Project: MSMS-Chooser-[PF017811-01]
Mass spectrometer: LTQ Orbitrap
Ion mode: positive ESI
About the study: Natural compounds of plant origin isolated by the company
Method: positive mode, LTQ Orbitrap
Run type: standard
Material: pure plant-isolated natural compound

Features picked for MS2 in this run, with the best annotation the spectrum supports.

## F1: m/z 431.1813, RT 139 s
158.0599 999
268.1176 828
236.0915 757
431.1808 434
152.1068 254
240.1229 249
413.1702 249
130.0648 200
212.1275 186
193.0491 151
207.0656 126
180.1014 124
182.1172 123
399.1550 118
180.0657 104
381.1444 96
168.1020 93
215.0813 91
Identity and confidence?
C22H27N2O7+; most likely C22H26N2O7 as [M+H]+. No structure assigned. Class: Indoles and derivatives. Estimated probability 0.97.
Peak assignments: 431.1808 = C22H27N2O7+ (precursor) | 413.1702 = C22H25N2O6+ | 399.1550 = C21H23N2O6+ | 381.1444 = C21H21N2O5+ | 268.1176 = C13H18NO5+ | 240.1229 = C12H18NO4+ | 236.0915 = C12H14NO4+ | 215.0813 = C12H11N2O2+ | 212.1275 = C11H18NO3+ | 207.0656 = C11H11O4+ | 193.0491 = C10H9O4+ | 182.1172 = C10H16NO2+ | 180.1014 = C10H14NO2+ | 180.0657 = C9H10NO3+ | 168.1020 = C9H14NO2+ | 158.0599 = C10H8NO+ | 152.1068 = C9H14NO+ | 130.0648 = C9H8N+

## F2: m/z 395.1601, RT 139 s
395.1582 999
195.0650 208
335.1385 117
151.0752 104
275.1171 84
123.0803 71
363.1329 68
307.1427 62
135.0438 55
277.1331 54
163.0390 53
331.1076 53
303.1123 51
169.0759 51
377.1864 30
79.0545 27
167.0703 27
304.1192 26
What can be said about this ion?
C22H23N2O5+; most likely C22H22N2O5 as [M+H]+. No structure assigned. Estimated probability 0.84.
Peak assignments: 395.1582 = C22H23N2O5+ (precursor) | 363.1329 = C21H19N2O4+ | 335.1385 = C20H19N2O3+ | 331.1076 = C20H15N2O3+ | 307.1427 = C19H19N2O2+ | 304.1192 = C16H18NO5+ | 303.1123 = C19H15N2O2+ | 277.1331 = C18H17N2O+ | 275.1171 = C18H15N2O+ | 195.0650 = C10H11O4+ | 169.0759 = C11H9N2+ | 167.0703 = C9H11O3+ | 163.0390 = C9H7O3+ | 151.0752 = C9H11O2+ | 135.0438 = C8H7O2+ | 123.0803 = C8H11O+ | 79.0545 = C6H7+

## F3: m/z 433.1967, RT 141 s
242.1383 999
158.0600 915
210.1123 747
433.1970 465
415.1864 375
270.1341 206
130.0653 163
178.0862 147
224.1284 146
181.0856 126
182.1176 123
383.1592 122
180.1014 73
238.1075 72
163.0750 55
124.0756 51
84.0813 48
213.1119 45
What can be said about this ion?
C22H29N2O7+; most likely C22H28N2O7 as [M+H]+. No structure assigned. Class: Indoles and derivatives. Estimated probability 0.99.
Peak assignments: 433.1970 = C22H29N2O7+ (precursor) | 415.1864 = C22H27N2O6+ | 383.1592 = C21H23N2O5+ | 270.1341 = C13H20NO5+ | 242.1383 = C12H20NO4+ | 238.1075 = C12H16NO4+ | 224.1284 = C12H18NO3+ | 213.1119 = C11H17O4+ | 210.1123 = C11H16NO3+ | 182.1176 = C10H16NO2+ | 181.0856 = C10H13O3+ | 180.1014 = C10H14NO2+ | 178.0862 = C10H12NO2+ | 163.0750 = C10H11O2+ | 158.0600 = C10H8NO+ | 130.0653 = C9H8N+ | 124.0756 = C7H10NO+ | 84.0813 = C5H10N+

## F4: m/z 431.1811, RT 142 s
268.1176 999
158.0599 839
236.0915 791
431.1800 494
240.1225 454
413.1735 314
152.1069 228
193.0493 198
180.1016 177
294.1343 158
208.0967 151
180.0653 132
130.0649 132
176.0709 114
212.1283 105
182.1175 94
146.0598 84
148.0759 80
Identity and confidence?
C22H27N2O7+; most likely C22H26N2O7 as [M+H]+. No structure assigned. Class: Indoles and derivatives. Estimated probability 0.98.
Peak assignments: 431.1800 = C22H27N2O7+ (precursor) | 294.1343 = C15H20NO5+ | 268.1176 = C13H18NO5+ | 240.1225 = C12H18NO4+ | 236.0915 = C12H14NO4+ | 212.1283 = C11H18NO3+ | 208.0967 = C11H14NO3+ | 193.0493 = C10H9O4+ | 182.1175 = C10H16NO2+ | 180.1016 = C10H14NO2+ | 180.0653 = C9H10NO3+ | 176.0709 = C10H10NO2+ | 158.0599 = C10H8NO+ | 152.1069 = C9H14NO+ | 148.0759 = C9H10NO+ | 146.0598 = C9H8NO+ | 130.0649 = C9H8N+

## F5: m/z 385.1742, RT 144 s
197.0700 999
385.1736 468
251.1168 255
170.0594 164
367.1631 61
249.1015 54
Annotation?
The ion is C21H25N2O5+. Estimated probability 0.96.
Peak assignments: 385.1736 = C21H25N2O5+ (precursor) | 251.1168 = C16H15N2O+ | 249.1015 = C16H13N2O+ | 197.0700 = C12H9N2O+ | 170.0594 = C11H8NO+

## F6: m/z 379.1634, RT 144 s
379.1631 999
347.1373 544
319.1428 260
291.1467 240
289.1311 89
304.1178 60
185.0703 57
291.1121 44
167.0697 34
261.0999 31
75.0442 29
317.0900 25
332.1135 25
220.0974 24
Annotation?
C22H23N2O4+; most likely C22H22N2O4 as [M+H]+. No structure assigned. Estimated probability 0.94.
Peak assignments: 379.1631 = C22H23N2O4+ (precursor) | 347.1373 = C21H19N2O3+ | 319.1428 = C20H19N2O2+ | 291.1121 = C18H15N2O2+ | 289.1311 = C16H19NO4+• | 220.0974 = C12H14NO3+ | 185.0703 = C11H9N2O+ | 167.0697 = C9H11O3+ | 75.0442 = C3H7O2+

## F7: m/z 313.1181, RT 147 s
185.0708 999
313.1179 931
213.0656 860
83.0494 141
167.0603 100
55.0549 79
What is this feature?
Tentative composition C17H17N2O4+. Estimated probability 0.69.
Peak assignments: 313.1179 = C17H17N2O4+ (precursor) | 213.0656 = C12H9N2O2+ | 185.0708 = C11H9N2O+ | 167.0603 = C11H7N2+ | 83.0494 = C5H7O+ | 55.0549 = C4H7+

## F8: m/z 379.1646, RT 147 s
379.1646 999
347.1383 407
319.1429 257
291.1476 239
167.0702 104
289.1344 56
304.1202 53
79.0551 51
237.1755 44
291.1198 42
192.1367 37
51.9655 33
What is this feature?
C22H23N2O4+; most likely C22H22N2O4 as [M+H]+. No structure assigned. Estimated probability 0.91.
Peak assignments: 379.1646 = C22H23N2O4+ (precursor) | 347.1383 = C21H19N2O3+ | 319.1429 = C20H19N2O2+ | 304.1202 = C19H16N2O2+• | 291.1476 = C19H19N2O+ | 289.1344 = C19H17N2O+ | 167.0702 = C9H11O3+ | 79.0551 = C6H7+

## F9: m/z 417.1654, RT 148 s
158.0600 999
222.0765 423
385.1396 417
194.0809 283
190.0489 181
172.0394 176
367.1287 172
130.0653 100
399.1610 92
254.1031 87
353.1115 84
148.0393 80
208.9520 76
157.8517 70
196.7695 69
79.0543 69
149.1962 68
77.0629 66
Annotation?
C21H25N2O7+; most likely C21H24N2O7 as [M+H]+. No structure assigned. Class: Indoles and derivatives. Estimated probability 0.95.
Ranked candidates for C21H24N2O7 [M+H]+: COC(=O)C1=COC(CO)C2CN(CCC3(O)C(=O)Nc4ccccc43)C(=O)CC12 (in silico), p=10% | COC(=O)C1=COC(C)C2CN(CCC3(O)C(=O)Nc4ccccc43)C(=O)C(O)C12 (in silico), p=3% | other, p=87%
Peak assignments: 385.1396 = C20H21N2O6+ | 367.1287 = C20H19N2O5+ | 353.1115 = C19H17N2O5+ | 254.1031 = C12H16NO5+ | 222.0765 = C11H12NO4+ | 194.0809 = C10H12NO3+ | 190.0489 = C10H8NO3+ | 172.0394 = C10H6NO2+ | 158.0600 = C10H8NO+ | 148.0393 = C8H6NO2+ | 130.0653 = C9H8N+ | 79.0543 = C6H7+

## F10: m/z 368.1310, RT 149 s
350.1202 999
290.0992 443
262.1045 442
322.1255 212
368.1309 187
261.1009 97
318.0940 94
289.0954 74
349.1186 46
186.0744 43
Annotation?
Formula only (level 4): C15H23NO8, [M+Na]+.
Peak assignments: 368.1309 = C15H23NNaO8+ (precursor) | 350.1202 = C15H21NNaO7+ | 322.1255 = C14H21NNaO6+ | 290.0992 = C13H17NNaO5+ | 262.1045 = C12H17NNaO4+ | 186.0744 = C6H13NNaO4+

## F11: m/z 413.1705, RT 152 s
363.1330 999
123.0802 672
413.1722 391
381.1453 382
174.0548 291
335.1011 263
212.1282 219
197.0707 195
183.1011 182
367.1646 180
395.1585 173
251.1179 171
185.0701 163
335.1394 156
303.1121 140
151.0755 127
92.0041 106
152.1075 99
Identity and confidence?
The ion is C22H25N2O6+. Estimated probability 1.00.
Peak assignments: 413.1722 = C22H25N2O6+ (precursor) | 395.1585 = C22H23N2O5+ | 381.1453 = C21H21N2O5+ | 367.1646 = C21H23N2O4+ | 363.1330 = C21H19N2O4+ | 335.1394 = C20H19N2O3+ | 335.1011 = C19H15N2O4+ | 303.1121 = C19H15N2O2+ | 251.1179 = C16H15N2O+ | 212.1282 = C11H18NO3+ | 197.0707 = C12H9N2O+ | 185.0701 = C11H9N2O+ | 183.1011 = C10H15O3+ | 174.0548 = C10H8NO2+ | 152.1075 = C9H14NO+ | 151.0755 = C9H11O2+ | 123.0802 = C8H11O+

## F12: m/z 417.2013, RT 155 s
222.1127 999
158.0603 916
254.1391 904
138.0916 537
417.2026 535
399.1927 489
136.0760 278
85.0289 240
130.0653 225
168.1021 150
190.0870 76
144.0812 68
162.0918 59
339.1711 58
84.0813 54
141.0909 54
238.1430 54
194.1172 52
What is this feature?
C22H29N2O6+; most likely C22H28N2O6 as [M+H]+. No structure assigned. Class: Indoles and derivatives. Estimated probability 0.92.
Ranked candidates for C22H28N2O6 [M+H]+: CCC1CN(CCC2(O)C(=O)Nc3ccccc32)C(=O)CC1C(=COC)C(=O)OC, p=34% | other, p=66%
Peak assignments: 417.2026 = C22H29N2O6+ (precursor) | 399.1927 = C22H27N2O5+ | 339.1711 = C20H23N2O3+ | 254.1391 = C13H20NO4+ | 238.1430 = C13H20NO3+ | 222.1127 = C12H16NO3+ | 194.1172 = C11H16NO2+ | 190.0870 = C11H12NO2+ | 168.1021 = C9H14NO2+ | 162.0918 = C10H12NO+ | 158.0603 = C10H8NO+ | 144.0812 = C10H10N+ | 141.0909 = C8H13O2+ | 138.0916 = C8H12NO+ | 136.0760 = C8H10NO+ | 130.0653 = C9H8N+ | 85.0289 = C4H5O2+ | 84.0813 = C5H10N+

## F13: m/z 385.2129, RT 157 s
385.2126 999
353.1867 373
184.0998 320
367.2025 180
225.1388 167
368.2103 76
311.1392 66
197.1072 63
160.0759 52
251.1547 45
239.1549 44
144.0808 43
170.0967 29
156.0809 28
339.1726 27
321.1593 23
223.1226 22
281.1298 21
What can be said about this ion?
The ion is C22H29N2O4+. Class: Corynanthean-type alkaloids. Estimated probability 1.00.
Peak assignments: 385.2126 = C22H29N2O4+ (precursor) | 368.2103 = C22H28N2O3+• | 367.2025 = C22H27N2O3+ | 353.1867 = C21H25N2O3+ | 321.1593 = C20H21N2O2+ | 311.1392 = C18H19N2O3+ | 251.1547 = C17H19N2+ | 239.1549 = C16H19N2+ | 225.1388 = C15H17N2+ | 223.1226 = C15H15N2+ | 197.1072 = C13H13N2+ | 184.0998 = C12H12N2+• | 170.0967 = C12H12N+ | 160.0759 = C10H10NO+ | 156.0809 = C11H10N+ | 144.0808 = C10H10N+

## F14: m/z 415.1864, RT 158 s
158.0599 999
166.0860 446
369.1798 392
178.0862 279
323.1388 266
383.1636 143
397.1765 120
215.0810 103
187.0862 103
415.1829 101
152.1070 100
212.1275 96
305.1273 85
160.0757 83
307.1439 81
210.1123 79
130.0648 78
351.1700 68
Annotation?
The ion is C22H27N2O6+. Estimated probability 1.00.
Peak assignments: 415.1829 = C22H27N2O6+ (precursor) | 397.1765 = C22H25N2O5+ | 369.1798 = C21H25N2O4+ | 351.1700 = C21H23N2O3+ | 323.1388 = C19H19N2O3+ | 307.1439 = C19H19N2O2+ | 305.1273 = C19H17N2O2+ | 215.0810 = C12H11N2O2+ | 212.1275 = C11H18NO3+ | 210.1123 = C11H16NO3+ | 187.0862 = C11H11N2O+ | 178.0862 = C10H12NO2+ | 166.0860 = C9H12NO2+ | 160.0757 = C10H10NO+ | 158.0599 = C10H8NO+ | 152.1070 = C9H14NO+ | 130.0648 = C9H8N+

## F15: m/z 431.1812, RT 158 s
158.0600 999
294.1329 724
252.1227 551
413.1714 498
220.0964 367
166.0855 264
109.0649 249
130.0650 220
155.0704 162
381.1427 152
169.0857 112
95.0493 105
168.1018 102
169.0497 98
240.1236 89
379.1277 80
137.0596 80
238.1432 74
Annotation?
C22H27N2O7+; most likely C22H26N2O7 as [M+H]+. No structure assigned. Estimated probability 0.91.
Peak assignments: 413.1714 = C22H25N2O6+ | 381.1427 = C21H21N2O5+ | 379.1277 = C21H19N2O5+ | 294.1329 = C15H20NO5+ | 252.1227 = C13H18NO4+ | 240.1236 = C12H18NO4+ | 238.1432 = C13H20NO3+ | 220.0964 = C12H14NO3+ | 169.0857 = C9H13O3+ | 169.0497 = C8H9O4+ | 168.1018 = C9H14NO2+ | 166.0855 = C9H12NO2+ | 158.0600 = C10H8NO+ | 155.0704 = C8H11O3+ | 137.0596 = C8H9O2+ | 130.0650 = C9H8N+ | 109.0649 = C7H9O+ | 95.0493 = C6H7O+

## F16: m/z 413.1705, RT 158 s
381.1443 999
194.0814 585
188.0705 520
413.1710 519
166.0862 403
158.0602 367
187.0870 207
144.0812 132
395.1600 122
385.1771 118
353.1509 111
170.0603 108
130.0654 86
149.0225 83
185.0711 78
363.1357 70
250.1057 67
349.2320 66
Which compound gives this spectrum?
The ion is C22H25N2O6+. Estimated probability 0.92.
Peak assignments: 413.1710 = C22H25N2O6+ (precursor) | 395.1600 = C22H23N2O5+ | 385.1771 = C21H25N2O5+ | 381.1443 = C21H21N2O5+ | 353.1509 = C20H21N2O4+ | 194.0814 = C10H12NO3+ | 188.0705 = C11H10NO2+ | 187.0870 = C11H11N2O+ | 185.0711 = C11H9N2O+ | 170.0603 = C11H8NO+ | 166.0862 = C9H12NO2+ | 158.0602 = C10H8NO+ | 149.0225 = C8H5O3+ | 144.0812 = C10H10N+ | 130.0654 = C9H8N+

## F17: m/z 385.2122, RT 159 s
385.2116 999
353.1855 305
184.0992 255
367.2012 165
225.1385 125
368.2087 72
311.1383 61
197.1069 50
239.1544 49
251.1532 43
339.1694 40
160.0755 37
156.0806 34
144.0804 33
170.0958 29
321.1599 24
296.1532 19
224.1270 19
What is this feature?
The ion is C22H29N2O4+. Class: Corynanthean-type alkaloids. Estimated probability 1.00.
Peak assignments: 385.2116 = C22H29N2O4+ (precursor) | 368.2087 = C22H28N2O3+• | 367.2012 = C22H27N2O3+ | 353.1855 = C21H25N2O3+ | 339.1694 = C20H23N2O3+ | 321.1599 = C20H21N2O2+ | 311.1383 = C18H19N2O3+ | 251.1532 = C17H19N2+ | 239.1544 = C16H19N2+ | 225.1385 = C15H17N2+ | 224.1270 = C12H18NO3+ | 197.1069 = C13H13N2+ | 184.0992 = C12H12N2+• | 170.0958 = C12H12N+ | 160.0755 = C10H10NO+ | 156.0806 = C11H10N+ | 144.0804 = C10H10N+

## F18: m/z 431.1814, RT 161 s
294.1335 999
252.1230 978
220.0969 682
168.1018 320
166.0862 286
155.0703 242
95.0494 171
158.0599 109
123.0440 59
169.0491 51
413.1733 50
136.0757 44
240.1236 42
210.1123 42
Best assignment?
C22H27N2O7+; most likely C22H26N2O7 as [M+H]+. No structure assigned. Estimated probability 0.93.
Peak assignments: 294.1335 = C15H20NO5+ | 252.1230 = C13H18NO4+ | 240.1236 = C12H18NO4+ | 220.0969 = C12H14NO3+ | 210.1123 = C11H16NO3+ | 169.0491 = C8H9O4+ | 168.1018 = C9H14NO2+ | 166.0862 = C9H12NO2+ | 158.0599 = C10H8NO+ | 155.0703 = C8H11O3+ | 136.0757 = C8H10NO+ | 123.0440 = C7H7O2+ | 95.0494 = C6H7O+

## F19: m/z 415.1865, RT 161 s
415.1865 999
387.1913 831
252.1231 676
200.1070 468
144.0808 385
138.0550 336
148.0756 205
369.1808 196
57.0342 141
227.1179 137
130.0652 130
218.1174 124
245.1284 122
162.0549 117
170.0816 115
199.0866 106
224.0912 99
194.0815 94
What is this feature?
The ion is C22H27N2O6+. Estimated probability 1.00.
Peak assignments: 415.1865 = C22H27N2O6+ (precursor) | 387.1913 = C21H27N2O5+ | 369.1808 = C21H25N2O4+ | 252.1231 = C13H18NO4+ | 245.1284 = C14H17N2O2+ | 227.1179 = C14H15N2O+ | 224.0912 = C11H14NO4+ | 218.1174 = C13H16NO2+ | 200.1070 = C13H14NO+ | 199.0866 = C12H11N2O+ | 194.0815 = C10H12NO3+ | 170.0816 = C8H12NO3+ | 162.0549 = C9H8NO2+ | 148.0756 = C9H10NO+ | 144.0808 = C10H10N+ | 138.0550 = C7H8NO2+ | 130.0652 = C9H8N+ | 57.0342 = C3H5O+

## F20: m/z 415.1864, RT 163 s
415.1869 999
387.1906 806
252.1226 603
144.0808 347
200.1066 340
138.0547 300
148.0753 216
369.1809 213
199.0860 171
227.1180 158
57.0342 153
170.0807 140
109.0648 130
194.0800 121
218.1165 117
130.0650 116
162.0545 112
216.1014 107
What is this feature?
The ion is C22H27N2O6+. Estimated probability 1.00.
Peak assignments: 415.1869 = C22H27N2O6+ (precursor) | 387.1906 = C21H27N2O5+ | 369.1809 = C21H25N2O4+ | 252.1226 = C13H18NO4+ | 227.1180 = C14H15N2O+ | 218.1165 = C13H16NO2+ | 216.1014 = C13H14NO2+ | 200.1066 = C13H14NO+ | 199.0860 = C12H11N2O+ | 170.0807 = C8H12NO3+ | 162.0545 = C9H8NO2+ | 148.0753 = C9H10NO+ | 144.0808 = C10H10N+ | 138.0547 = C7H8NO2+ | 130.0650 = C9H8N+ | 109.0648 = C7H9O+ | 57.0342 = C3H5O+

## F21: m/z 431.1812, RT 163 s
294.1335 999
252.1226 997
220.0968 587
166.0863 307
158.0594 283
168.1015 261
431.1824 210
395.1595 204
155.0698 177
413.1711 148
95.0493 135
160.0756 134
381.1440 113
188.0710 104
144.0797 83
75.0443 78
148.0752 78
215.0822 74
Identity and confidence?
C22H27N2O7+; most likely C22H26N2O7 as [M+H]+. No structure assigned. Estimated probability 0.93.
Peak assignments: 431.1824 = C22H27N2O7+ (precursor) | 413.1711 = C22H25N2O6+ | 395.1595 = C22H23N2O5+ | 381.1440 = C21H21N2O5+ | 294.1335 = C15H20NO5+ | 252.1226 = C13H18NO4+ | 220.0968 = C12H14NO3+ | 215.0822 = C12H11N2O2+ | 188.0710 = C11H10NO2+ | 168.1015 = C9H14NO2+ | 166.0863 = C9H12NO2+ | 160.0756 = C10H10NO+ | 158.0594 = C10H8NO+ | 155.0698 = C8H11O3+ | 148.0752 = C9H10NO+ | 144.0797 = C10H10N+ | 95.0493 = C6H7O+ | 75.0443 = C3H7O2+

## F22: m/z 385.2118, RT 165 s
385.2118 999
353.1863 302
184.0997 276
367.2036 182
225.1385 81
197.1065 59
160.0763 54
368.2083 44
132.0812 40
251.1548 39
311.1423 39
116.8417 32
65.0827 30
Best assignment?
The ion is C22H29N2O4+. Class: Corynanthean-type alkaloids. Estimated probability 1.00.
Peak assignments: 385.2118 = C22H29N2O4+ (precursor) | 353.1863 = C21H25N2O3+ | 251.1548 = C17H19N2+ | 225.1385 = C15H17N2+ | 197.1065 = C13H13N2+ | 184.0997 = C12H12N2+• | 160.0763 = C10H10NO+ | 132.0812 = C9H10N+

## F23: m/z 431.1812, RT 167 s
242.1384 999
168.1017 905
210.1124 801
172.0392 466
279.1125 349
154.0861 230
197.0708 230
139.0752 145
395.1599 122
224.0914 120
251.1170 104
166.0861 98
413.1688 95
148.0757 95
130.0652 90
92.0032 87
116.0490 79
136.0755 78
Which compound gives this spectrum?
C22H27N2O7+; most likely C22H26N2O7 as [M+H]+. No structure assigned. Estimated probability 0.96.
Peak assignments: 413.1688 = C22H25N2O6+ | 395.1599 = C22H23N2O5+ | 279.1125 = C17H15N2O2+ | 251.1170 = C16H15N2O+ | 242.1384 = C12H20NO4+ | 224.0914 = C11H14NO4+ | 210.1124 = C11H16NO3+ | 197.0708 = C12H9N2O+ | 172.0392 = C10H6NO2+ | 168.1017 = C9H14NO2+ | 166.0861 = C9H12NO2+ | 154.0861 = C8H12NO2+ | 148.0757 = C9H10NO+ | 139.0752 = C8H11O2+ | 136.0755 = C8H10NO+ | 130.0652 = C9H8N+ | 116.0490 = C8H6N+

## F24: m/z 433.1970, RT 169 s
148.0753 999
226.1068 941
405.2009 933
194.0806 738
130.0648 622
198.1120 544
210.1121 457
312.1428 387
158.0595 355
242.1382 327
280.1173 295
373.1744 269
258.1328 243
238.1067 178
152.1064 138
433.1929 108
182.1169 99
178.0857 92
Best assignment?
C22H29N2O7+; most likely C22H28N2O7 as [M+H]+. No structure assigned. Class: Organooxygen compounds. Estimated probability 0.99.
Peak assignments: 433.1929 = C22H29N2O7+ (precursor) | 405.2009 = C21H29N2O6+ | 373.1744 = C20H25N2O5+ | 312.1428 = C15H22NO6+ | 280.1173 = C14H18NO5+ | 258.1328 = C12H20NO5+ | 242.1382 = C12H20NO4+ | 238.1067 = C12H16NO4+ | 226.1068 = C11H16NO4+ | 210.1121 = C11H16NO3+ | 198.1120 = C10H16NO3+ | 194.0806 = C10H12NO3+ | 182.1169 = C10H16NO2+ | 178.0857 = C10H12NO2+ | 158.0595 = C10H8NO+ | 152.1064 = C9H14NO+ | 148.0753 = C9H10NO+ | 130.0648 = C9H8N+

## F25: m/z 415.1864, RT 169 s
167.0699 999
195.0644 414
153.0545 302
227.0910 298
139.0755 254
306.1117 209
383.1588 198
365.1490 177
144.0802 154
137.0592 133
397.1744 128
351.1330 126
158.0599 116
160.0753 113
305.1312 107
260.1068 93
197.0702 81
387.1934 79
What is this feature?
C22H27N2O6+; most likely C22H26N2O6 as [M+H]+. No structure assigned. Estimated probability 0.91.
Ranked candidates for C22H26N2O6 [M+H]+: CCC(=O)C(CC1N(C=O)CCC12C(=O)Nc1ccccc12)C(=COC)C(=O)OC, p=26% | other, p=74%
Peak assignments: 397.1744 = C22H25N2O5+ | 383.1588 = C21H23N2O5+ | 365.1490 = C21H21N2O4+ | 351.1330 = C20H19N2O4+ | 306.1117 = C19H16NO3+ | 227.0910 = C11H15O5+ | 195.0644 = C10H11O4+ | 167.0699 = C9H11O3+ | 160.0753 = C10H10NO+ | 158.0599 = C10H8NO+ | 153.0545 = C8H9O3+ | 144.0802 = C10H10N+ | 139.0755 = C8H11O2+ | 137.0592 = C8H9O2+

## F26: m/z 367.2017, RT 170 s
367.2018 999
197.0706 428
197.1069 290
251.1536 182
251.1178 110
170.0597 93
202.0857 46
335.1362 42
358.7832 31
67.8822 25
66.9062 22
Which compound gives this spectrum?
The ion is C22H27N2O3+. Estimated probability 1.00.
Ranked candidates for C22H28N2O4 [M+H-H2O]+: Isorhynchophylline, CCC1CN2CCC3(C(=O)Nc4ccccc43)C2CC1C(=COC)C(=O)OC, p=30% | other, p=70%
Peak assignments: 367.2018 = C22H27N2O3+ (precursor) | 251.1536 = C17H19N2+ | 251.1178 = C16H15N2O+ | 202.0857 = C12H12NO2+ | 197.1069 = C13H13N2+ | 197.0706 = C12H9N2O+ | 170.0597 = C11H8NO+

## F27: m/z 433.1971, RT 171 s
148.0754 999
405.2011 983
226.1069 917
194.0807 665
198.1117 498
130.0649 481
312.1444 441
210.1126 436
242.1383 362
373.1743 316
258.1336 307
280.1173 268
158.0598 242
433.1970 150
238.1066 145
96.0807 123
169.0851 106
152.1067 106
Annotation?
C22H29N2O7+; most likely C22H28N2O7 as [M+H]+. No structure assigned. Class: Organooxygen compounds. Estimated probability 0.99.
Peak assignments: 433.1970 = C22H29N2O7+ (precursor) | 405.2011 = C21H29N2O6+ | 373.1743 = C20H25N2O5+ | 312.1444 = C15H22NO6+ | 280.1173 = C14H18NO5+ | 258.1336 = C12H20NO5+ | 242.1383 = C12H20NO4+ | 238.1066 = C12H16NO4+ | 226.1069 = C11H16NO4+ | 210.1126 = C11H16NO3+ | 198.1117 = C10H16NO3+ | 194.0807 = C10H12NO3+ | 169.0851 = C9H13O3+ | 158.0598 = C10H8NO+ | 152.1067 = C9H14NO+ | 148.0754 = C9H10NO+ | 130.0649 = C9H8N+ | 96.0807 = C6H10N+

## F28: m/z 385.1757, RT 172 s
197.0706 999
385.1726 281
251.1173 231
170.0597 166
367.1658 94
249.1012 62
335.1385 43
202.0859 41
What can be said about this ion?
The ion is C21H25N2O5+. Estimated probability 0.96.
Peak assignments: 385.1726 = C21H25N2O5+ (precursor) | 367.1658 = C21H23N2O4+ | 335.1385 = C20H19N2O3+ | 251.1173 = C16H15N2O+ | 249.1012 = C16H13N2O+ | 202.0859 = C12H12NO2+ | 197.0706 = C12H9N2O+ | 170.0597 = C11H8NO+

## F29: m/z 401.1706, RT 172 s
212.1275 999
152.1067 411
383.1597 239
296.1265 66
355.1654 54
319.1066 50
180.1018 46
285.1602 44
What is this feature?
Tentative composition C21H25N2O6+. Estimated probability 0.53.
Peak assignments: 383.1597 = C21H23N2O5+ | 355.1654 = C20H23N2O4+ | 319.1066 = C19H15N2O3+ | 296.1265 = C18H18NO3+ | 285.1602 = C17H21N2O2+ | 212.1275 = C11H18NO3+ | 180.1018 = C10H14NO2+ | 152.1067 = C9H14NO+
